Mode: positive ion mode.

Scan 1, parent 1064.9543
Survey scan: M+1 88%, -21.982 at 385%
strong (>30%): 88.1127 81.0706 [C6H9+] 95.0861 [C7H11+] 83.0862 [C6H11+] 97.1017 [C7H13+] 109.1016 [C8H13+] 121.1015 [C9H13+]
medium (5-30%): 135.1170 [C10H15+] 93.0705 [C7H9+] 119.0858 [C9H11+] 91.0548 [C7H7+] 105.0704 [C8H9+] 85.1019 [C6H13+] 123.1172 [C9H15+] 715.6611 [C47H87O4+] 111.1173 [C8H15+] 107.0860 [C8H11+] 133.1013 [C10H13+] 203.1798 [C15H23+] 653.5506 [C43H73O4+] 131.0857 [C10H11+] 79.0549 [C6H7+] 149.1328 [C11H17+] 147.1170 [C11H15+] 377.3775 [C26H49O+] 315.2688 [C22H35O+] 137.1327 [C10H17+] 117.0702 [C9H9+] 145.1014 [C11H13+] 265.2529 [C18H33O+] 765.6750 [C51H89O4+] 339.2892 [C21H39O3+] 175.1483 [C13H19+] 159.1168 [C12H15+] 161.1325 [C12H17+] 125.1328 [C9H17+]
Interpretation: Composition C69H126NO6+; not identified further. Class: Glycerolipids. Confidence 0.91. Retention 1763 s. CE 30.

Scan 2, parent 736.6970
strong (>30%): 369.3517 [C27H45+] 161.1327 [C12H17+] 147.1170 [C11H15+] 109.1016 [C8H13+] 135.1169 [C10H15+] 149.1325 [C11H17+]
medium (5-30%): 95.0861 [C7H11+] 175.1485 [C13H19+] 71.0863 [C5H11+] 123.1172 [C9H15+] 121.1015 [C9H13+] 243.2107 [C18H27+] 257.2271 [C19H29+] 97.1017 [C7H13+] 215.1794 [C16H23+] 81.0705 [C6H9+] 83.0861 [C6H11+] 203.1796 [C15H23+] 233.2263 [C17H29+] 102.1282 201.1636 [C15H21+] 259.2416 [C19H31+] 133.1012 [C10H13+] 85.1018 [C6H13+] 287.2735 [C21H35+] 229.1951 [C17H25+] 111.1169 [C8H15+] 163.1482 [C12H19+] 93.0704 [C7H9+] 273.2576 [C20H33+] 119.0857 [C9H11+] 57.0707 [C4H9+] 193.1951 [C14H25+] 107.0859 [C8H11+] 125.1326 [C9H17+]
weak (<5%): 217.1950 [C16H25+]
Interpretation: Composition C50H90NO2+; not identified further. Class: Steroids and steroid derivatives. Confidence 0.93. Retention 1766 s. CE 30.

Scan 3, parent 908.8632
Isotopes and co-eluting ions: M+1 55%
strong (>30%): 95.0861 [C7H11+] 71.0863 [C5H11+] 85.1018 [C6H13+] 635.5975 [C41H79O4+] 109.1016 [C8H13+] 81.0705 [C6H9+] 83.0862 [C6H11+] 97.1017 [C7H13+] 607.5663 [C39H75O4+] 123.1171 [C9H15+] 551.5038 [C35H67O4+]
medium (5-30%): 102.1282 239.2369 [C16H31O+] 69.0706 [C5H9+] 111.1172 [C8H15+] 67.0550 [C5H7+] 88.1127 137.1326 [C10H17+] 523.4725 [C33H63O4+] 579.5350 [C37H71O4+] 663.6287 [C43H83O4+] 74.0971 125.1327 [C9H17+] 99.1173 [C7H15+] 211.2058 [C14H27O+] 151.1482 [C11H19+] 267.2684 [C18H35O+]
weak (<5%): 313.2734 [C19H37O3+] 221.2265 113.1329 165.1639 139.1482 85.0655 323.3310 99.0810 179.1798
Interpretation: Composition C57H114NO6+; not identified further. Class: Glycerolipids. Confidence 1.00. Retention 1773 s. CE 30.

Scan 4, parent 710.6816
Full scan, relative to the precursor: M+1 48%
strong (>30%): 369.3517 [C27H45+] 147.1169 [C11H15+] 161.1326 [C12H17+] 135.1169 [C10H15+]
medium (5-30%): 109.1016 [C8H13+] 95.0861 [C7H11+] 175.1483 [C13H19+] 81.0706 [C6H9+] 243.2106 [C18H27+] 83.0862 [C6H11+] 149.1325 [C11H17+] 71.0863 [C5H11+] 189.1638 [C14H21+] 111.1173 [C8H15+] 123.1171 [C9H15+] 215.1794 [C16H23+] 121.1015 [C9H13+] 259.2420 [C19H31+] 203.1796 [C15H23+] 233.2266 [C17H29+] 133.1012 [C10H13+] 57.0708 [C4H9+] 97.1017 [C7H13+] 137.1325 [C10H17+] 119.0859 [C9H11+] 287.2732 [C21H35+] 60.0816 85.1018 [C6H13+] 257.2264 [C19H29+] 229.1950 [C17H25+] 201.1640 [C15H21+] 69.0706 [C5H9+] 151.1482 [C11H19+] 247.2421 [C18H31+] 102.1281 [C6H16N+] 163.1482 [C12H19+]
Interpretation: Lipid: CE 21:1 (C48H84O2, [M+NH4]+). The chain is known only by its carbons and double bonds. Retention 1765 s. CE 30.

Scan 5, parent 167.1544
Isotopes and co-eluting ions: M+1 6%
strong (>30%): 167.1544 [C10H19N2+ precursor]
weak (<5%): 97.0766 [C5H9N2+] 150.1279 [C10H16N+] 125.1076 [C7H13N2+] 149.0235 125.0713 83.0610 [C4H7N2+] 72.0816 [C4H10N+] 121.1015 [C9H13+] 110.0969 [C7H12N+] 107.0858 [C8H11+] 149.0961 71.0611 [C3H7N2+]
Interpretation: Composition C10H19N2+; not identified further. Confidence 0.94. Retention 1768 s. CE 30.

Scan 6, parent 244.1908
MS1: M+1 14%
strong (>30%): 244.1908 [C13H26NO3+ precursor]
medium (5-30%): 198.1853 [C12H24NO+] 184.1697 [C11H22NO+] 216.1960 [C12H26NO2+] 226.1801 [C13H24NO2+] 126.1281 [C8H16N+] 107.9672
weak (<5%): 180.1748 [C12H22N+] 72.0451 [C3H6NO+] 226.2166 169.0862 167.1068 [C10H15O2+] 90.9772 121.1014 [C9H13+] 83.0862 [C6H11+] 163.1482 [C12H19+] 123.0807 [C8H11O+] 140.1434 [C9H18N+] 208.1695 [C13H22NO+] 149.0961 [C10H13O+] 181.1590 [C12H21O+] 69.0706 [C5H9+] 74.0972 [C4H12N+] 57.0707 [C4H9+] 109.0652 [C7H9O+] 123.1170 [C9H15+] 60.0816 [C3H10N+] 163.1116 [C11H15O+] 109.1015 [C8H13+] 97.1017 [C7H13+] 95.0860 [C7H11+] 111.0805 [C7H11O+] 81.0704 [C6H9+]
Interpretation: Composition C13H26NO3+; not identified further. Confidence 0.99. Retention 1766 s. CE 30.

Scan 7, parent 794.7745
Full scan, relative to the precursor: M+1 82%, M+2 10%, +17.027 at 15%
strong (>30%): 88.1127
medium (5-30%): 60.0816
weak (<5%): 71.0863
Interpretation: No confident match or formula. Retention 1778 s. CE 30.

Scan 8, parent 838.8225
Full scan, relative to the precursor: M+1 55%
strong (>30%): 71.0863 [C5H11+] 85.1018 [C6H13+]
medium (5-30%): 99.1174 [C7H15+] 565.5558 [C37H73O3+] 95.0861 [C7H11+] 83.0862 [C6H11+] 551.5043 81.0706 [C6H9+] 97.1017 [C7H13+] 239.2370 [C16H31O+] 109.1016 [C8H13+]
weak (<5%): 113.1329 [C8H17+] 123.1171 69.0706 579.5352 111.1172
Interpretation: Best ion formula, uncertain: C53H108NO5+. Retention 1767 s. CE 30.

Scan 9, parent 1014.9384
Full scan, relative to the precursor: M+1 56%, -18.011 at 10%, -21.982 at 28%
strong (>30%): 88.1127 95.0861 [C7H11+] 715.6603 [C47H87O4+] 81.0706 [C6H9+] 83.0862 [C6H11+] 97.1017 [C7H13+] 109.1016 [C8H13+] 603.5351 [C39H71O4+] 265.2527 [C18H33O+] 121.1015 [C9H13+] 135.1170 [C10H15+] 111.1173 [C8H15+]
medium (5-30%): 123.1171 [C9H15+] 377.3781 [C26H49O+] 149.1326 [C11H17+] 85.1019 [C6H13+] 71.0863 [C5H11+] 102.1282 247.2422 [C18H31+] 93.0705 [C7H9+] 137.1326 [C10H17+] 107.0860 [C8H11+] 125.1328 [C9H17+] 113.0965 [C7H13O+] 151.1483 [C11H19+] 163.1483 [C12H19+] 165.1639 [C12H21+] 339.2895 [C21H39O3+] 359.3673 [C26H47+] 79.0550 [C6H7+] 687.6291 [C45H83O4+]
weak (<5%): 85.0655 [C5H9O+] 631.5673 [C41H75O4+] 99.0810 [C6H11O+] 111.0809 127.1120
Interpretation: Composition C65H124NO6+; not identified further. Class: Glycerolipids. Confidence 1.00. Retention 1768 s. CE 30.

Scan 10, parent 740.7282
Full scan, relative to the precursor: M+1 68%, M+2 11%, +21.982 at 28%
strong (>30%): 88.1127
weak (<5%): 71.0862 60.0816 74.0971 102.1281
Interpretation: Best ion formula, uncertain: C50H94NO2+. Confidence 0.68. Retention 1765 s. CE 30.

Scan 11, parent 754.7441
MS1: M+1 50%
strong (>30%): 102.1282
medium (5-30%): 85.1018 [C6H13+]
Interpretation: Best ion formula, uncertain: C51H96NO2+. Confidence 0.88. Retention 1765 s. CE 30.

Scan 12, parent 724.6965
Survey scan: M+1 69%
strong (>30%): 369.3516 [C27H45+] 147.1169 [C11H15+] 161.1325 [C12H17+] 135.1169 [C10H15+]
medium (5-30%): 109.1016 [C8H13+] 95.0861 [C7H11+] 175.1483 [C13H19+] 81.0705 [C6H9+] 243.2106 [C18H27+] 149.1325 [C11H17+] 71.0863 [C5H11+] 123.1171 [C9H15+] 83.0861 [C6H11+] 189.1639 [C14H21+] 111.1172 [C8H15+] 203.1795 [C15H23+] 121.1014 [C9H13+] 215.1796 [C16H23+] 97.1016 [C7H13+] 259.2423 [C19H31+] 233.2263 [C17H29+] 257.2268 [C19H29+] 57.0707 [C4H9+] 107.0859 [C8H11+] 133.1014 [C10H13+] 85.1018 [C6H13+] 287.2735 [C21H35+] 229.1951 [C17H25+] 201.1642 [C15H21+] 247.2424 [C18H31+] 163.1483 [C12H19+] 102.1282 [C6H16N+] 273.2579 [C20H33+] 205.1953 [C15H25+] 119.0858 [C9H11+] 137.1325 [C10H17+]
Interpretation: Lipid: CE 22:1 (C49H86O2, [M+NH4]+). Retention 1775 s. CE 30.

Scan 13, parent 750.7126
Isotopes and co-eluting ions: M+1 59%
strong (>30%): 369.3517 [C27H45+] 147.1169 [C11H15+] 161.1326 [C12H17+] 135.1170 [C10H15+]
medium (5-30%): 109.1016 [C8H13+] 95.0861 [C7H11+] 175.1483 [C13H19+] 149.1326 [C11H17+] 81.0706 [C6H9+] 243.2108 [C18H27+] 215.1796 [C16H23+] 71.0863 [C5H11+] 83.0862 [C6H11+] 111.1172 [C8H15+] 189.1639 [C14H21+] 203.1796 [C15H23+] 97.1017 [C7H13+] 123.1171 [C9H15+] 121.1014 [C9H13+] 259.2423 [C19H31+] 287.2734 [C21H35+] 88.1127 [C5H14N+] 233.2266 [C17H29+] 57.0707 [C4H9+] 133.1013 [C10H13+] 257.2266 [C19H29+] 229.1953 [C17H25+] 163.1482 [C12H19+] 85.1018 [C6H13+] 165.1640 [C12H21+] 107.0860 [C8H11+] 219.2110 [C16H27+] 247.2419 [C18H31+] 69.0707 [C5H9+] 137.1327 [C10H17+] 125.1328 [C9H17+]
Interpretation: cholesteryl ester; CE 24:2; C51H88O2; [M+NH4]+. Retention 1773 s. CE 30.

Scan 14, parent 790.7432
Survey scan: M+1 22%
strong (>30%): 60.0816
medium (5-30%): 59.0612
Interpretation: Unassigned. Retention 1760 s. CE 30.

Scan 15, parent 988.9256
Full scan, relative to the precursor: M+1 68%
strong (>30%): 95.0861 [C7H11+] 83.0862 [C6H11+] 81.0706 [C6H9+] 97.1017 [C7H13+] 109.1016 [C8H13+] 577.5193 [C37H69O4+] 689.6445 [C45H85O4+] 69.0706 [C5H9+] 71.0863 [C5H11+] 715.6600 [C47H87O4+] 85.1018 [C6H13+] 123.1171 [C9H15+] 111.1172 [C8H15+]
medium (5-30%): 121.1014 [C9H13+] 135.1169 [C10H15+] 265.2526 [C18H33O+] 377.3779 [C26H49O+] 239.2369 [C16H31O+] 137.1326 [C10H17+] 149.1326 [C11H17+] 125.1327 [C9H17+] 247.2421 [C18H31+] 151.1482 [C11H19+] 107.0860 [C8H11+] 165.1639 [C12H21+] 93.0704 [C7H9+] 88.1127 [C5H14N+] 359.3672 [C26H47+] 113.0964 [C7H13O+] 163.1482 [C12H19+] 79.0549 [C6H7+] 605.5505 [C39H73O4+]
weak (<5%): 85.0654 [C5H9O+] 313.2737 [C19H37O3+] 687.6293 99.1173
Interpretation: triacylglycerol; TG 60:2; C63H118O6; [M+NH4]+. Retention 1775 s. CE 30.

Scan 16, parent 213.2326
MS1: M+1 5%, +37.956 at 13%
strong (>30%): 196.2061 [C13H26N+] 213.2326 [C13H29N2+ precursor]
medium (5-30%): 72.0815 [C4H10N+] 100.1126 [C6H14N+] 88.0763 155.1543 [C9H19N2+]
weak (<5%): 73.0848 86.0971
Interpretation: Ion C13H29N2+, likely [M+H]+ of C13H28N2; structure open. Class: Organonitrogen compounds. Confidence 0.96. Retention 1774 s. CE 30.
Chance of each structure for C13H28N2 [M+H]+: 0.30 CCCCCC=CCCCNCCCN | 0.03 CC(C)=CCCC(C)CNCCCCN | 0.67 none of these

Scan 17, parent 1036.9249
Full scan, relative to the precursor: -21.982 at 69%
strong (>30%): 95.0861 [C7H11+] 81.0706 [C6H9+] 83.0862 [C6H11+] 109.1016 [C8H13+] 97.1017 [C7H13+] 91.0548 [C7H7+] 121.1014 [C9H13+] 119.0858 [C9H11+] 93.0704 [C7H9+] 133.1014 [C10H13+] 131.0857 [C10H11+] 85.1018 [C6H13+]
medium (5-30%): 105.0703 [C8H9+] 79.0549 [C6H7+] 123.1171 [C9H15+] 107.0860 [C8H11+] 135.1169 [C10H15+] 117.0702 [C9H9+] 111.1172 [C8H15+] 689.6448 [C45H85O4+] 203.1796 [C15H23+] 145.1013 [C11H13+] 159.1170 [C12H15+] 147.1169 [C11H15+] 715.6596 [C47H87O4+] 201.1640 [C15H21+] 171.1168 [C13H15+] 173.1327 [C13H17+] 625.5197 [C41H69O4+] 137.1326 [C10H17+] 102.1282 377.3782 [C26H49O+] 88.1127 313.2523 [C22H33O+] 161.1325 [C12H17+] 149.1325 [C11H17+]
Interpretation: Composition C67H122NO6+; not identified further. Class: Glycerolipids. Confidence 0.96. Retention 1751 s. CE 30.

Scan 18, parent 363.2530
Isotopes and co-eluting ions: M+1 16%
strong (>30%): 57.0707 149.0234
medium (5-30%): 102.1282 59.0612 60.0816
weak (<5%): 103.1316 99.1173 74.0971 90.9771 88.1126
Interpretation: No annotation. Retention 1751 s. CE 30.

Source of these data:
Organism or sample type: Homo sapiens
Instrument: Thermo Q Exactive Orbitrap
Strain: MiaPaCa-2
Material: pancreatic cancer cells
Extract: methanol/MTBE/water lipid extraction (upper MTBE phase)
Sample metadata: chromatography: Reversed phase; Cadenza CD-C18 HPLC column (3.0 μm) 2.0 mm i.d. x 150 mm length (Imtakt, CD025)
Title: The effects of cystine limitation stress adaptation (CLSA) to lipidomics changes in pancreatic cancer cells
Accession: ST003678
